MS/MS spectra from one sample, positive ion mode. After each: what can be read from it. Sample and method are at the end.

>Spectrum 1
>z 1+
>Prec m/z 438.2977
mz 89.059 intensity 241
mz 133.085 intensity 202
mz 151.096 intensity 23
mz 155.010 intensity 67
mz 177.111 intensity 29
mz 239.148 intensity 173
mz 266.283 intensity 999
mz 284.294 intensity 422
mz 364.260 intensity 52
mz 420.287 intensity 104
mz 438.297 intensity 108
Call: [M+H]+ of LPE O-16:1, C21H44NO6P; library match, given at the level the spectrum supports. The chain is known only by its carbons and double bonds. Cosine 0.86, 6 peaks. Retention 16.6 min.

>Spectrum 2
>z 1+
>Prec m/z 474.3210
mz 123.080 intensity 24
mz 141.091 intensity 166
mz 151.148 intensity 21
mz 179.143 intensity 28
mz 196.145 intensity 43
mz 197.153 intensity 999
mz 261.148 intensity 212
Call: Tentative composition C28H44NO5+. (p = 0.63). Retention 17.0 min.

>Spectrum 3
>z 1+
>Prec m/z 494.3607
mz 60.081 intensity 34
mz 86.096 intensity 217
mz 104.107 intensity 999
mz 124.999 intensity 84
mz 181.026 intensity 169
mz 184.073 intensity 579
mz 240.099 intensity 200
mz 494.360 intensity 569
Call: Ion C25H53NO6P+, likely [M+H]+ of C25H52NO6P; structure open. Likely class: Glycerophospholipids. (p = 0.97). Retention 16.8 min.

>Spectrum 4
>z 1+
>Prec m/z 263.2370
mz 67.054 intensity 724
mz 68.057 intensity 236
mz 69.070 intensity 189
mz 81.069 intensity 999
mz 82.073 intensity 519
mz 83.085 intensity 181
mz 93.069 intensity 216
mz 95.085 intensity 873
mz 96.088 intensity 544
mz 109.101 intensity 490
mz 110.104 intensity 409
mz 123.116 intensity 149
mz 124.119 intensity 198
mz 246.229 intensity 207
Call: Composition C18H31O+; not identified further. (p = 1.00). Retention 16.8 min.

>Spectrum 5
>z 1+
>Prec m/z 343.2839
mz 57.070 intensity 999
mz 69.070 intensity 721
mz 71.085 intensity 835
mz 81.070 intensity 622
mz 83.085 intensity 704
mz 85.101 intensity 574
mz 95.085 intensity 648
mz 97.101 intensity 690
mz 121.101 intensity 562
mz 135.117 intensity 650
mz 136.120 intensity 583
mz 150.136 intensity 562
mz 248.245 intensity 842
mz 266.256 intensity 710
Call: Ion C20H39O4+, likely [M+H]+ of C20H38O4; structure open. (p = 0.93). Retention 16.7 min.

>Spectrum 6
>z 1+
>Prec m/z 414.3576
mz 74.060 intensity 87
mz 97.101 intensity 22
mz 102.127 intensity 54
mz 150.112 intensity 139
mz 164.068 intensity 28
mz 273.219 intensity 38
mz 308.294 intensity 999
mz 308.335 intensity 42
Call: Composition C24H48NO4+; not identified further. Likely class: Carboxylic acids and derivatives. (p = 1.00). Retention 17.1 min.

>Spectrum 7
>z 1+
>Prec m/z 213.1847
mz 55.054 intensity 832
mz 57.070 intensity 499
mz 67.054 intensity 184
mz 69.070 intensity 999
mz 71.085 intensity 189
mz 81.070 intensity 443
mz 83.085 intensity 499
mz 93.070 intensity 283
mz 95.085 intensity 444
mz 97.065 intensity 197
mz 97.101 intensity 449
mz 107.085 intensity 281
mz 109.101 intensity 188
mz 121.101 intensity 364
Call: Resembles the [M+H]+ spectrum of FA 14:1 (m/z 227.2006); the precursor differs by -CH2. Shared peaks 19, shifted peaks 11. That gives C13H24O2 ([M+H]+). Reads as one CH2 fewer (demethylated form or lower homolog). Retention 16.7 min.

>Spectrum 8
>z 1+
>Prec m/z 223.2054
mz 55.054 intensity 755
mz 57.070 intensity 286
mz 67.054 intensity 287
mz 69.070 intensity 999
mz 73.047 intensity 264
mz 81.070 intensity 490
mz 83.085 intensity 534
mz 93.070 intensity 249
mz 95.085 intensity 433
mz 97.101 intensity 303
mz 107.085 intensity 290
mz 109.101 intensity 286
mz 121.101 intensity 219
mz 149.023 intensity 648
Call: Composition C15H27O+; not identified further. (p = 1.00). Retention 16.7 min.

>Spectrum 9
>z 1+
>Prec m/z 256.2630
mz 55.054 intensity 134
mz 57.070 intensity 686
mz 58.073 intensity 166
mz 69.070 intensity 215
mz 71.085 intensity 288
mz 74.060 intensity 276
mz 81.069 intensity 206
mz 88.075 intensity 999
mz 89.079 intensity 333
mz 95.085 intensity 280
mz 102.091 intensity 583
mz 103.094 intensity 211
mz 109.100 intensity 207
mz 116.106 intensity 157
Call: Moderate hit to Palmitamide, CCCCCCCCCCCCCCCC(N)=O; C16H33NO as [M+H]+. The formula is firmer than the structure. In shorthand, FA 16:0 amide. The spectrum does not place double bonds or branches. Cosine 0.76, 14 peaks. Retention 17.3 min.

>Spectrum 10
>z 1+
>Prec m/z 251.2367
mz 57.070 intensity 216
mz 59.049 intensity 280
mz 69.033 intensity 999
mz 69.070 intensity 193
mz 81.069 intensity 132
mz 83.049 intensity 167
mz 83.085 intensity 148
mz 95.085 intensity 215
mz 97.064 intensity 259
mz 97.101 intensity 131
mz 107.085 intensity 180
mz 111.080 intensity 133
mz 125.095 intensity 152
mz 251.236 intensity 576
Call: Composition C17H31O+; not identified further. (p = 0.99). Retention 17.0 min.

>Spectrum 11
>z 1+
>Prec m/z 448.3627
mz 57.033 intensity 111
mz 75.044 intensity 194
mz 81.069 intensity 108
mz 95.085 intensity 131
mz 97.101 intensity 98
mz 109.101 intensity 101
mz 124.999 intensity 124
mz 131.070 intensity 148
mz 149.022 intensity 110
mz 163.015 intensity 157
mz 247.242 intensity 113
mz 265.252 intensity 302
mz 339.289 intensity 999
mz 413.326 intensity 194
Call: Ion C24H50NO6+, likely [M+NH4]+ of C24H46O6; structure open. (p = 0.94). Retention 17.3 min.
Structure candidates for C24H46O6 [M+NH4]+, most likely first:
Diglyceryl monooleate, CCCCCCCCC=CCCCCCCCC(=O)OCC(O)COCC(O)CO (0.30)
CCCCCCCCC=CCCCCCCCC(=O)OC(CO)COCC(O)CO (0.07)
[2-(2,3-dihydroxypropoxy)-3-hydroxypropyl] octadec-9-enoate, CCCCCCCCC=CCCCCCCCC(=O)OCC(CO)OCC(O)CO (0.05)
CC(=CCCCC(=O)OCC(O)COCC(O)CO)CCCC(C)CCCC(C)C (0.03)
something else (0.55)

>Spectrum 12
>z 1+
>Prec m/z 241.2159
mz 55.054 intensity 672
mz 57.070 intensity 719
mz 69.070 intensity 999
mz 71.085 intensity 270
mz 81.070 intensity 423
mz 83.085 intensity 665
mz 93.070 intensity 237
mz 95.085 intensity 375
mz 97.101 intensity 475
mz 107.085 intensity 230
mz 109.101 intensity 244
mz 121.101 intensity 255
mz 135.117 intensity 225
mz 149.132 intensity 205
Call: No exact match. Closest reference: FA 14:1 ([M+H]+ 227.2006), shifted by +14.0157 (+CH2). 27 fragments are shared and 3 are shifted. Ion C15H29O2+, neutral C15H28O2. Most simply one more CH2 (methylated form or homolog), position undetermined. Retention 16.7 min.

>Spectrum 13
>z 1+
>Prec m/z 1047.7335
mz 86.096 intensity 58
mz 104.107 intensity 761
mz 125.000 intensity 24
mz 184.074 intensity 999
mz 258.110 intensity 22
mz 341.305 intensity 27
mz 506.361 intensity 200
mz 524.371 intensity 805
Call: Composition C52H109N2O14P2+; not identified further. Likely class: Glycerophospholipids. (p = 0.99). Retention 17.2 min.

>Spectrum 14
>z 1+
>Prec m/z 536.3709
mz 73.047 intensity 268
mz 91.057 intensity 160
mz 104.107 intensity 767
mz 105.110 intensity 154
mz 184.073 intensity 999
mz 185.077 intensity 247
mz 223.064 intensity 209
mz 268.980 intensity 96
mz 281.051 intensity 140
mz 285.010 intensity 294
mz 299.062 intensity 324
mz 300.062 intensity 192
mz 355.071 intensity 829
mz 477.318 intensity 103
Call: Level 3: LPC 19:1 | C27H54NO7P | [M+H]+. Double-bond position and branching are not determined. Retention 16.8 min.

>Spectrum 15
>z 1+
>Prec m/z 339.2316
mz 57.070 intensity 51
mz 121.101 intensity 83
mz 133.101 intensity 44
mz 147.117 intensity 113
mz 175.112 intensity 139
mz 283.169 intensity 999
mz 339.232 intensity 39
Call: Composition C23H31O2+; not identified further. (p = 0.92). Retention 16.8 min.

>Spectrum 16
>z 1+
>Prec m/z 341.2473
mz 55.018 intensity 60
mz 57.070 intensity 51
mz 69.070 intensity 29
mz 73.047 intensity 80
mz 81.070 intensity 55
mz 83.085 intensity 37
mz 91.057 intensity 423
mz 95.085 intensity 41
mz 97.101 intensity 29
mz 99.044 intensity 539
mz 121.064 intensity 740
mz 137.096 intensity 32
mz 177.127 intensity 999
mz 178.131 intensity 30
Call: Ion C23H33O2+, likely [M+H]+ of C23H32O2; structure open. Likely class: Benzene and substituted derivatives. (p = 0.96). Retention 17.0 min.
Structure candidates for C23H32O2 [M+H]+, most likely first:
2,2`-Methylenebis(6-tert-butyl-p-cresol), Cc1cc(Cc2cc(C)cc(C(C)(C)C)c2O)c(O)c(C(C)(C)C)c1 (0.38)
Cc1cc(O)c(C(C)(C)C)cc1Cc1cc(C(C)(C)C)c(O)cc1C (0.16)
Cc1cc(Cc2cc(C)c(O)c(C(C)(C)C)c2)cc(C(C)(C)C)c1O (0.08)
Cc1ccc(O)c(C(C)(C)C)c1Cc1c(C)ccc(O)c1C(C)(C)C (0.06)
Cc1cc(Cc2cc(C)c(O)cc2C(C)(C)C)c(C(C)(C)C)cc1O (0.06)
something else (0.26)

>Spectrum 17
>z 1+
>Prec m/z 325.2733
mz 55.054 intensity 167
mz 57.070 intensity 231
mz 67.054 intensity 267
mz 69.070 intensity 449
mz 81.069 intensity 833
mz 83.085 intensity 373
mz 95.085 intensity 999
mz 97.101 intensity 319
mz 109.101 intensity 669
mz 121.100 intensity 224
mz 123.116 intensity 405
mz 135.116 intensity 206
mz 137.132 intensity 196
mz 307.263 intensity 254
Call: Composition C20H37O3+; not identified further. (p = 1.00). Retention 16.7 min.

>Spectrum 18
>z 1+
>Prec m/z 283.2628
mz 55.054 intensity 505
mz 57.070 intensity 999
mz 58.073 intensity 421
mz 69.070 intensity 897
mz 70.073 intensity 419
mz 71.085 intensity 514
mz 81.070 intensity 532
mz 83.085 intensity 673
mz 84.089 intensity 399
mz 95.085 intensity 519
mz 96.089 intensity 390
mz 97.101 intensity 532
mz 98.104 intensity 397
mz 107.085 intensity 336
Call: Composition C18H35O2+; not identified further. (p = 1.00). Retention 16.7 min.

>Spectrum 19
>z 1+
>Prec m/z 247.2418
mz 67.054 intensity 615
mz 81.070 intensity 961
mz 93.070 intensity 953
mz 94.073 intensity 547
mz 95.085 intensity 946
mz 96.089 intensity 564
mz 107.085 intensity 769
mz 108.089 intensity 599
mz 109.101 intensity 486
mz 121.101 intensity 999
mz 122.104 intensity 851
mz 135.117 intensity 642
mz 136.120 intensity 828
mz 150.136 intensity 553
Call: Composition C18H31+; not identified further. May be an in-source fragment. (p = 1.00). Retention 16.7 min.

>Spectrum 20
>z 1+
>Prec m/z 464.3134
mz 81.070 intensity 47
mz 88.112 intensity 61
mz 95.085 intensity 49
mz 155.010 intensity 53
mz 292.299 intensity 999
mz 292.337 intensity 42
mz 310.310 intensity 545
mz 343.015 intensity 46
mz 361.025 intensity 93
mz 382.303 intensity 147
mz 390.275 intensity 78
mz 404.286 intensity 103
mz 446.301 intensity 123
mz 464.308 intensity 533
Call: Level 3: C23H46NO6P | [M+H]+ | LPE O-18:2 or isomer. Belongs to ether lysophosphatidylethanolamine. Retention 16.8 min.

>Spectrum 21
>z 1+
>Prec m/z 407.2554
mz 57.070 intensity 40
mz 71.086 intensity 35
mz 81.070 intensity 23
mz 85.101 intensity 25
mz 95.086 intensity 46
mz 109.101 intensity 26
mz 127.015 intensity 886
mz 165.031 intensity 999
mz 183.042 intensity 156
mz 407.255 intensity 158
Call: Composition C20H40O6P+; not identified further. Another ion of the same compound would help confirm this. (p = 0.94). Retention 16.8 min.

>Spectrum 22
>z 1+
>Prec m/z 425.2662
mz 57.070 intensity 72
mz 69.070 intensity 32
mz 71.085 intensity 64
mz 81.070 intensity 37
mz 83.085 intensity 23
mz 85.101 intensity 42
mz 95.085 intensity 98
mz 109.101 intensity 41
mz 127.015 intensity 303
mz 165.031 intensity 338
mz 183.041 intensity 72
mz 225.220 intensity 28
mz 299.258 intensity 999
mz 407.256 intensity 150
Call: Ion C20H42O7P+, likely [M+H]+ of C20H41O7P; structure open. Likely class: Glycerophospholipids. (p = 0.94). Retention 16.8 min.
Structure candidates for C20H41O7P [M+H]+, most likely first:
CCCCCCCCCCCCCCC(=O)OCC(O)COP(=O)(OC)OC (in silico) (0.14)
CCC(C)CCCCCCCCCCC(=O)OCC(O)COP(=O)(OC)OC (0.11)
COP(=O)(OC)OCC(O)COC(=O)CCCCCCCCCCCC(C)C (0.05)
something else (0.70)

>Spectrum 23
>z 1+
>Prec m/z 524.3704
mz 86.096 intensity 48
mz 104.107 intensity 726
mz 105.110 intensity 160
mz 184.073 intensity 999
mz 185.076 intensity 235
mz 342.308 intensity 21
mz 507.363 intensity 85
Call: Fragments are those of a lysophosphatidylcholine. Mass fits LPC 18:0, C26H54NO7P, as [M+H]+. Branching and the place of the chain on the backbone are not determined. Retention 17.2 min.

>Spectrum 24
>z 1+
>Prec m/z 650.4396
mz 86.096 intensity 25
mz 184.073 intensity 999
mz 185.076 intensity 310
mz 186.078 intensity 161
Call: Composition C33H65NO9P+; not identified further. Likely class: Glycerophospholipids. (p = 1.00). Retention 16.6 min.

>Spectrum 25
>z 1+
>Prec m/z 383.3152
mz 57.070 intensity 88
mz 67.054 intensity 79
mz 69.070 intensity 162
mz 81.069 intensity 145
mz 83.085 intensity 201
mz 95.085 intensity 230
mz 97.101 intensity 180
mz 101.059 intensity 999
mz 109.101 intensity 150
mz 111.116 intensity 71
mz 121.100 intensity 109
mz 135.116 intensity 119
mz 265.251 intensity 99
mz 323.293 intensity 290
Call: Composition C23H43O4+; not identified further. Likely class: Fatty Acyls. (p = 1.00). Retention 16.7 min.

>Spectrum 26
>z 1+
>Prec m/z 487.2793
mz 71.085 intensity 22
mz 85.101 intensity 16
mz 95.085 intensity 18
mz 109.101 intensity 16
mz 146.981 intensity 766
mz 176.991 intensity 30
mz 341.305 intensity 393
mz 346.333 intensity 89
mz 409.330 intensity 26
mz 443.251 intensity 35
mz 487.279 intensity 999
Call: Composition C23H45NaO7P+; not identified further. May be an in-source fragment. (p = 0.90). Retention 17.2 min.

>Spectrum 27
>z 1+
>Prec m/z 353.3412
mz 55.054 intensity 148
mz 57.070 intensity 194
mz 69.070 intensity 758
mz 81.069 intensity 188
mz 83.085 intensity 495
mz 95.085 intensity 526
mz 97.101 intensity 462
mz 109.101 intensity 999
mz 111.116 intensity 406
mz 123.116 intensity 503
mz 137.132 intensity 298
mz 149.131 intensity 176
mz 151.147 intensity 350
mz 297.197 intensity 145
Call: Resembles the [M+H]+ spectrum of FA 22:1 (m/z 339.3258); the precursor differs by +CH2. (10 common, 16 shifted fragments) That gives C23H44O2 ([M+H]+). Likely change: one more CH2 (methylated form or homolog). The link is tentative. Retention 16.8 min.

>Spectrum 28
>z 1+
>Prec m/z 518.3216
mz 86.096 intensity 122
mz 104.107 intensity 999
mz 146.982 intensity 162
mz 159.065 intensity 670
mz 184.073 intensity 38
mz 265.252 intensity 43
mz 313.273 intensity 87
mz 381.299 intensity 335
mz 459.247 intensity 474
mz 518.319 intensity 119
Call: Tentative: LPC 16:0 (C24H50NO7P, [M+Na]+). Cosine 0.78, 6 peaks. Retention 16.7 min.

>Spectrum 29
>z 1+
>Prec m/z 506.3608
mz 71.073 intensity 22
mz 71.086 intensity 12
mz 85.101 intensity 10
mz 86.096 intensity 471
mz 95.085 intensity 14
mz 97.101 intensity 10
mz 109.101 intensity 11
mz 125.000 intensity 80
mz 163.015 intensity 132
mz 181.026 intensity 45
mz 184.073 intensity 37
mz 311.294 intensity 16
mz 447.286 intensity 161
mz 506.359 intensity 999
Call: Composition C26H53NO6P+; not identified further. Likely class: Glycerophospholipids. May be an in-source fragment. (p = 1.00). Retention 17.2 min.

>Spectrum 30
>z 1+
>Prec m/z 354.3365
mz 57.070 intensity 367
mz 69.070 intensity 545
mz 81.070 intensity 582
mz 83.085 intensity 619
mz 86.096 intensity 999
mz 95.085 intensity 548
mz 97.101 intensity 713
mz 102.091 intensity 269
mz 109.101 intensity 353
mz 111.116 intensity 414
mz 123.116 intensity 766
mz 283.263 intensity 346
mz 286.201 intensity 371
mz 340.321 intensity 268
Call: Composition C22H44NO2+; not identified further. (p = 1.00). Retention 16.9 min.

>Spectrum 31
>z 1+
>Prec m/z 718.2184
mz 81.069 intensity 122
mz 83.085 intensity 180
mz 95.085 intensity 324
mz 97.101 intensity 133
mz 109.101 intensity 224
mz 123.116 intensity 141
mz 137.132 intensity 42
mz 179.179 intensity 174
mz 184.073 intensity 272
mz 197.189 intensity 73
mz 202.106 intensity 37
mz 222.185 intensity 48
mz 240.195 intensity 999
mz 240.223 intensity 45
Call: Formula only (level 4): ion C30H40NO19+; adduct uncertain. Retention 17.2 min.

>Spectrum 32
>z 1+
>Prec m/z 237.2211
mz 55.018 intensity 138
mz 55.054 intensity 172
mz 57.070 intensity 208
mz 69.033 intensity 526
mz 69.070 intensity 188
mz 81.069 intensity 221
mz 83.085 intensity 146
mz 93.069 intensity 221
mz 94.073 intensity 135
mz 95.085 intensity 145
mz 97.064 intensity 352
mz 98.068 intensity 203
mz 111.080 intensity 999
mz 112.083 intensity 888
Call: Composition C16H29O+; not identified further. (p = 1.00). Retention 16.7 min.

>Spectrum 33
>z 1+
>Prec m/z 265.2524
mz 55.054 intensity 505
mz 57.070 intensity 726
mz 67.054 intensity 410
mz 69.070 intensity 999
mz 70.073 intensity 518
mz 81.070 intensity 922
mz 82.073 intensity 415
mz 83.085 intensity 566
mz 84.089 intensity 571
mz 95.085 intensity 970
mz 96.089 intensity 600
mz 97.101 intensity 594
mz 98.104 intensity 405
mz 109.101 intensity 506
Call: Composition C18H33O+; not identified further. May be an in-source fragment. (p = 1.00). Retention 16.7 min.

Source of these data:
Species: Homo sapiens
MS platform: Orbitrap Eclipse
This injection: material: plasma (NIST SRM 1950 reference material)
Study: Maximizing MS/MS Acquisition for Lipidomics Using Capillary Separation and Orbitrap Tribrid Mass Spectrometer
